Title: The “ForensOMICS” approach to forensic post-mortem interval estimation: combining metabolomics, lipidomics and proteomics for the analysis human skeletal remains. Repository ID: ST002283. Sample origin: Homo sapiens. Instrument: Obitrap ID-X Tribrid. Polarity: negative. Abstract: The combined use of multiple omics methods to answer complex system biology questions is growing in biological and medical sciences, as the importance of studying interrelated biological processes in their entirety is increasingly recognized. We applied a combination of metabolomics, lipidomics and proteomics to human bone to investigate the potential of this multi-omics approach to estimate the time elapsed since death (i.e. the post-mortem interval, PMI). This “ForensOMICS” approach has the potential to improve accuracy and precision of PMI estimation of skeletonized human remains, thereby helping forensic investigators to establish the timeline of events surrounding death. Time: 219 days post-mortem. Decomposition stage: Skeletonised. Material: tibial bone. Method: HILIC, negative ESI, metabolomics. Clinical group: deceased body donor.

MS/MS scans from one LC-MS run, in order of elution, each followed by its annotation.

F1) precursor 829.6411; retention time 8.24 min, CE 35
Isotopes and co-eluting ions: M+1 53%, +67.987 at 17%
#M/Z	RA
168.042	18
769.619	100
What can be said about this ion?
Lipid: SM 40:2;O2 (C45H89N2O6P, [M+HCOO]-).
Peak assignments: m/z 168.042 C4H11NO4P-; m/z 769.619 C44H86N2O6P- (loss of C2H4O2)

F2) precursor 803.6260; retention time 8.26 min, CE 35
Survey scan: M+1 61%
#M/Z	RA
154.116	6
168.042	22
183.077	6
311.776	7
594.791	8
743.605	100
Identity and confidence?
Lipid: SM 38:1;O2 (C43H87N2O6P, [M+HCOO]-). Only the total of carbons and double bonds is known.
Peak assignments: m/z 168.042 C4H11NO4P-; m/z 743.605 C42H84N2O6P- (loss of C2H4O2)

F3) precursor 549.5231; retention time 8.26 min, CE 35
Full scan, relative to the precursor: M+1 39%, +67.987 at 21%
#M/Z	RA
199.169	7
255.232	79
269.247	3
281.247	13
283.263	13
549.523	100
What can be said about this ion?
Ion C36H69O3-, likely [M-H]- of C36H70O3; structure open.
Peak assignments: m/z 199.169 C12H23O2-; m/z 255.232 C16H31O2-; m/z 281.247 C18H33O2-; m/z 283.263 C18H35O2-; m/z 549.523 precursor
Chance of each structure for C36H70O3 [M-H]-: 18-hydroxyoctadecyl (Z)-octadec-9-enoate, CCCCCCCCC=CCCCCCCCC(=O)OCCCCCCCCCCCCCCCCCCO, p=0.08; [(Z,12R)-12-hydroxyoctadec-9-enyl] octadecanoate, CCCCCCCCCCCCCCCCCC(=O)OCCCCCCCCC=CCC(O)CCCCCC, p=0.08; hexadecanoyl icosanoate, CCCCCCCCCCCCCCCCCCCC(=O)OC(=O)CCCCCCCCCCCCCCC, p=0.05; octadecanoyl octadecanoate, CCCCCCCCCCCCCCCCCC(=O)OC(=O)CCCCCCCCCCCCCCCCC, p=0.04; not listed, p=0.75

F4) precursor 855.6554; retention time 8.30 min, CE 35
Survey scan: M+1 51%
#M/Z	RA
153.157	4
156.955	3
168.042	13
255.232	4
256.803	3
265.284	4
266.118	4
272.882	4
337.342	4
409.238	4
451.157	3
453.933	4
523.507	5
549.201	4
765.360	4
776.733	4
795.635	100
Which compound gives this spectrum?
[M+HCOO]- of SM 42:3;O2, C47H91N2O6P (rule-based lipid annotation).
Peak assignments: m/z 168.042 C4H11NO4P-; m/z 255.232 C16H31O2-; m/z 795.635 C46H88N2O6P- (loss of C2H4O2)

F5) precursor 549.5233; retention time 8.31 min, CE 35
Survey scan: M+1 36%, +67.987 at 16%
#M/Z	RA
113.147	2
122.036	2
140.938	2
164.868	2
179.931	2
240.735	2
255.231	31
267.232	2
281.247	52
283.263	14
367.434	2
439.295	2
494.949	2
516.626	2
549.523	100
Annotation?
Ion C36H69O3-, likely [M-H]- of C36H70O3; structure open.
Peak assignments: m/z 255.231 C16H31O2-; m/z 267.232 C17H31O2-; m/z 281.247 C18H33O2-; m/z 283.263 C18H35O2-; m/z 549.523 precursor
Chance of each structure for C36H70O3 [M-H]-: 18-hydroxyoctadecyl (Z)-octadec-9-enoate, CCCCCCCCC=CCCCCCCCC(=O)OCCCCCCCCCCCCCCCCCCO, p=0.08; [(Z,12R)-12-hydroxyoctadec-9-enyl] octadecanoate, CCCCCCCCCCCCCCCCCC(=O)OCCCCCCCCC=CCC(O)CCCCCC, p=0.08; hexadecanoyl icosanoate, CCCCCCCCCCCCCCCCCCCC(=O)OC(=O)CCCCCCCCCCCCCCC, p=0.05; octadecanoyl octadecanoate, CCCCCCCCCCCCCCCCCC(=O)OC(=O)CCCCCCCCCCCCCCCCC, p=0.04; not listed, p=0.75

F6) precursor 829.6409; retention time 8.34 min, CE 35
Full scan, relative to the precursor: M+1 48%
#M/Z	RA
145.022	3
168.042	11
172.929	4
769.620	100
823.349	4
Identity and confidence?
Fragments are those of a sphingomyelin. Mass fits SM 40:2;O2, C45H89N2O6P, as [M+HCOO]-.
Peak assignments: m/z 168.042 C4H11NO4P-; m/z 769.620 C44H86N2O6P- (loss of C2H4O2)

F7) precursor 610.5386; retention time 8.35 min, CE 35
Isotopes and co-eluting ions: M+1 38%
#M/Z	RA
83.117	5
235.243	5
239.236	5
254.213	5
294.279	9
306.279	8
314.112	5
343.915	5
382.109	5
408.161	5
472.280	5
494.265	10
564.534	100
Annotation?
The ion is C37H72NO5-. Likely class: Sphingolipids.
Peak assignments: m/z 235.243 C17H31-; m/z 239.236 C16H31O-; m/z 254.213 C15H28NO2-; m/z 294.279 C19H36NO-; m/z 306.279 C20H36NO-; m/z 564.534 C36H70NO3- (loss of CH2O2)

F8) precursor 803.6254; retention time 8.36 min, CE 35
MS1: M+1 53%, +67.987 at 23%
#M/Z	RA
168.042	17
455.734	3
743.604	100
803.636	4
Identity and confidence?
Level 3: SM 38:1;O2 | C43H87N2O6P | [M+HCOO]-.
Peak assignments: m/z 168.042 C4H11NO4P-; m/z 743.604 C42H84N2O6P- (loss of C2H4O2)

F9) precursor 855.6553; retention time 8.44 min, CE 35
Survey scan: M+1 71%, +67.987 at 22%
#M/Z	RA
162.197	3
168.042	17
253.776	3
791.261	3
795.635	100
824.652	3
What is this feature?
sphingomyelin; SM 42:3;O2; C47H91N2O6P; [M+HCOO]-. Only the total of carbons and double bonds is known.
Peak assignments: m/z 168.042 C4H11NO4P-; m/z 795.635 C46H88N2O6P- (loss of C2H4O2)

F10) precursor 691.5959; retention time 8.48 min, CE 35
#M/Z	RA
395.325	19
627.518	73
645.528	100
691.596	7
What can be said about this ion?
The ion is C42H79N2O5-. Likely class: Carboxylic acids and derivatives.
Peak assignments: m/z 395.325 C23H43N2O3-; m/z 691.596 precursor

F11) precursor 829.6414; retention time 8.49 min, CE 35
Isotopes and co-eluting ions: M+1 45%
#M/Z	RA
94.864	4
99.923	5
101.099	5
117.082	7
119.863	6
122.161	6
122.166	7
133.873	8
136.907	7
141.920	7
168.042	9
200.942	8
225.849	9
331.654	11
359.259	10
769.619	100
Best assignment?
Level 3: SM 40:2;O2 | C45H89N2O6P | [M+HCOO]-.
Peak assignments: m/z 168.042 C4H11NO4P-; m/z 769.619 C44H86N2O6P- (loss of C2H4O2)

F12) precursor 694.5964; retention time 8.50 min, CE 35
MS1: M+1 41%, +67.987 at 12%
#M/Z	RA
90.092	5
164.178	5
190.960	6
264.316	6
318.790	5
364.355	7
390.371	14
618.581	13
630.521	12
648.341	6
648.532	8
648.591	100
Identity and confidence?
The ion is C42H80NO6-.
Peak assignments: m/z 90.092 C4H12NO-; m/z 364.355 C24H46NO-; m/z 390.371 C26H48NO-; m/z 618.581 C40H76NO3- (loss of C2H4O3); m/z 648.591 C41H78NO4- (loss of CH2O2)

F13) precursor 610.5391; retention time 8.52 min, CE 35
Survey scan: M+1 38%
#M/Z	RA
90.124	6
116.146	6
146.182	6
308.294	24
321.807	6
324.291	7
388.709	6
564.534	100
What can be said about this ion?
The ion is C37H72NO5-. Likely class: Sphingolipids.
Peak assignments: m/z 308.294 C20H38NO-; m/z 324.291 C20H38NO2-; m/z 564.534 C36H70NO3- (loss of CH2O2)

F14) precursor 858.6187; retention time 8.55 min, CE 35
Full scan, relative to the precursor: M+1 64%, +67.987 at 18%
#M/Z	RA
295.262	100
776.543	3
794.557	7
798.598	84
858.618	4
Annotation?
PC 19:1_19:1, C46H88NO8P, [M+HCOO]-; phosphatidylcholine by its class-specific fragments.
Peak assignments: m/z 295.262 C19H35O2-; m/z 798.598 C45H85NO8P- (loss of C2H4O2); m/z 858.618 precursor

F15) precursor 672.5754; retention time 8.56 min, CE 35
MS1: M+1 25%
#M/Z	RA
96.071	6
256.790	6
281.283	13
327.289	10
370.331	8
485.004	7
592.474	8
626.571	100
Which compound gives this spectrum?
The ion is C39H78NO7-. Likely class: Sphingolipids.
Peak assignments: m/z 281.283 C19H37O-; m/z 327.289 C20H39O3-; m/z 370.331 C22H44NO3-; m/z 626.571 C38H76NO5- (loss of CH2O2)

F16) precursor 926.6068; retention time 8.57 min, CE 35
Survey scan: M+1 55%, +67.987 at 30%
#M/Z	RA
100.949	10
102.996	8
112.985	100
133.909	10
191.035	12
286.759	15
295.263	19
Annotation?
The ion is C48H90NNaO12P-. Another ion of the same compound would help confirm this.
Peak assignments: m/z 112.985 C2H2NaO4-; m/z 191.035 C10H7O4-

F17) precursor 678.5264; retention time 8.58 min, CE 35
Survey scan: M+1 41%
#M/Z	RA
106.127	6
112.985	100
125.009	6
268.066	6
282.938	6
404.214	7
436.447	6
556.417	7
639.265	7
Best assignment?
The ion is C38H73NNaO7-. Another ion of the same compound would help confirm this.
Peak assignments: m/z 112.985 C2H2NaO4-; m/z 125.009 C2H5O6-; m/z 436.447 C29H58NO-

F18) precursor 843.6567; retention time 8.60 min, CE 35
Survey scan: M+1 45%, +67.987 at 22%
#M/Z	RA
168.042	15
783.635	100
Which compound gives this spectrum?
[M+HCOO]- of SM 41:2;O2, C46H91N2O6P (rule-based lipid annotation).
Peak assignments: m/z 168.042 C4H11NO4P-; m/z 783.635 C45H88N2O6P- (loss of C2H4O2)

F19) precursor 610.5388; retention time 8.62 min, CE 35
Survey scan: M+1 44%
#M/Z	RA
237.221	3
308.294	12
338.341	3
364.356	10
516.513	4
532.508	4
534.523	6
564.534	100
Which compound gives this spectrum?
The ion is C37H72NO5-. Likely class: Sphingolipids.
Peak assignments: m/z 308.294 C20H38NO-; m/z 364.356 C24H46NO-; m/z 534.523 C35H68NO2- (loss of C2H4O3); m/z 564.534 C36H70NO3- (loss of CH2O2)

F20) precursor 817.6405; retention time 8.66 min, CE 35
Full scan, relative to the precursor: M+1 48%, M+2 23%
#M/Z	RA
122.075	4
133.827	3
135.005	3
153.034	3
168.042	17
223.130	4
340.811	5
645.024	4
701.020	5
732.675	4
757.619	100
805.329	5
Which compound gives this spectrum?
[M+HCOO]- of SM 39:1;O2, C44H89N2O6P (rule-based lipid annotation).
Peak assignments: m/z 168.042 C4H11NO4P-; m/z 223.130 C8H19N2O5-; m/z 757.619 C43H86N2O6P- (loss of C2H4O2)

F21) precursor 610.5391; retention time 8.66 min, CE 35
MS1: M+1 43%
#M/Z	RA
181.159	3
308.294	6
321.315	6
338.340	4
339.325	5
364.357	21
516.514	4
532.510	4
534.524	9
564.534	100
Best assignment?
The ion is C37H72NO5-. Likely class: Sphingolipids.
Peak assignments: m/z 308.294 C20H38NO-; m/z 321.315 C22H41O-; m/z 338.340 C22H44NO-; m/z 339.325 C22H43O2-; m/z 364.357 C24H46NO-; m/z 516.514 C35H66NO- (loss of C2H6O4); m/z 534.524 C35H68NO2- (loss of C2H4O3); m/z 564.534 C36H70NO3- (loss of CH2O2)

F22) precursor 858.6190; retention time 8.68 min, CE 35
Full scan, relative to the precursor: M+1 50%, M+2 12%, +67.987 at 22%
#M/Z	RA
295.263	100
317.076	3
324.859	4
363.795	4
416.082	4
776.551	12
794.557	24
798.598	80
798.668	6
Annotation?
PC 19:1_19:1, C46H88NO8P, [M+HCOO]-; phosphatidylcholine by its class-specific fragments. Double-bond positions are not determined.
Peak assignments: m/z 295.263 C19H35O2-; m/z 776.551 C45H79NO7P- (loss of C2H10O3); m/z 798.598 C45H85NO8P- (loss of C2H4O2)

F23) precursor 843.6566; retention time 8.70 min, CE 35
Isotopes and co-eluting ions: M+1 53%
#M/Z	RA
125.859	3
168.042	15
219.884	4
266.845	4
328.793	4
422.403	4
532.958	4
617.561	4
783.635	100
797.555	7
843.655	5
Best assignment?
sphingomyelin; SM 41:2;O2; C46H91N2O6P; [M+HCOO]-. Sum composition; the individual chains are not resolved.
Peak assignments: m/z 168.042 C4H11NO4P-; m/z 783.635 C45H88N2O6P- (loss of C2H4O2); m/z 843.655 precursor

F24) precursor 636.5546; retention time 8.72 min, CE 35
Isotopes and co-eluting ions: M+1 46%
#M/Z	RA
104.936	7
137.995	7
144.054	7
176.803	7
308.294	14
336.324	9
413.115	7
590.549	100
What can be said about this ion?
The ion is C39H74NO5-.
Peak assignments: m/z 308.294 C20H38NO-; m/z 336.324 C22H42NO-; m/z 590.549 C38H72NO3- (loss of CH2O2)

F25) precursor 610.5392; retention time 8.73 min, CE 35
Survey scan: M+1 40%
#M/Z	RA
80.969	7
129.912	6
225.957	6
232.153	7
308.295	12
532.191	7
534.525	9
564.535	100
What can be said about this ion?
The ion is C37H72NO5-. Likely class: Sphingolipids.
Peak assignments: m/z 232.153 C11H22NO4-; m/z 308.295 C20H38NO-; m/z 534.525 C35H68NO2- (loss of C2H4O3); m/z 564.535 C36H70NO3- (loss of CH2O2)

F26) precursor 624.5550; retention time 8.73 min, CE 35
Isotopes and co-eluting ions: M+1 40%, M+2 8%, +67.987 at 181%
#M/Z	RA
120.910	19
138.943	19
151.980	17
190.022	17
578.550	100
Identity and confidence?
The ion is C38H74NO5-. Likely class: Sphingolipids.
Peak assignments: m/z 578.550 C37H72NO3- (loss of CH2O2)

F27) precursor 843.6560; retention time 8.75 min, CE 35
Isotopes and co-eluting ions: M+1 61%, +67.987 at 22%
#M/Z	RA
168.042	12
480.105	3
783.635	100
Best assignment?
Fragments are those of a sphingomyelin. Mass fits SM 41:2;O2, C46H91N2O6P, as [M+HCOO]-. Only the total of carbons and double bonds is known.
Peak assignments: m/z 168.042 C4H11NO4P-; m/z 783.635 C45H88N2O6P- (loss of C2H4O2)

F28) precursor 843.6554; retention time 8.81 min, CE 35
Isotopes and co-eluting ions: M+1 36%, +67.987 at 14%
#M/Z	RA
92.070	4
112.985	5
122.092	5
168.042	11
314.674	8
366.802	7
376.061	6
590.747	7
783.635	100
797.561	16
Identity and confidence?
[M+HCOO]- of SM 41:2;O2, C46H91N2O6P (rule-based lipid annotation).
Peak assignments: m/z 168.042 C4H11NO4P-; m/z 783.635 C45H88N2O6P- (loss of C2H4O2)

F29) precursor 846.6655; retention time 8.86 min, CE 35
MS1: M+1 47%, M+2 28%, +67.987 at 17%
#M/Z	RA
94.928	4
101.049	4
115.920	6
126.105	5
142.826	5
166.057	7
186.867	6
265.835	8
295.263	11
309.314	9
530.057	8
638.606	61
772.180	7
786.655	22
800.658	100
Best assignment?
The ion is C47H92NO11-.
Peak assignments: m/z 295.263 C19H35O2-; m/z 309.314 C21H41O-; m/z 638.606 C40H80NO4-; m/z 800.658 C46H90NO9- (loss of CH2O2)
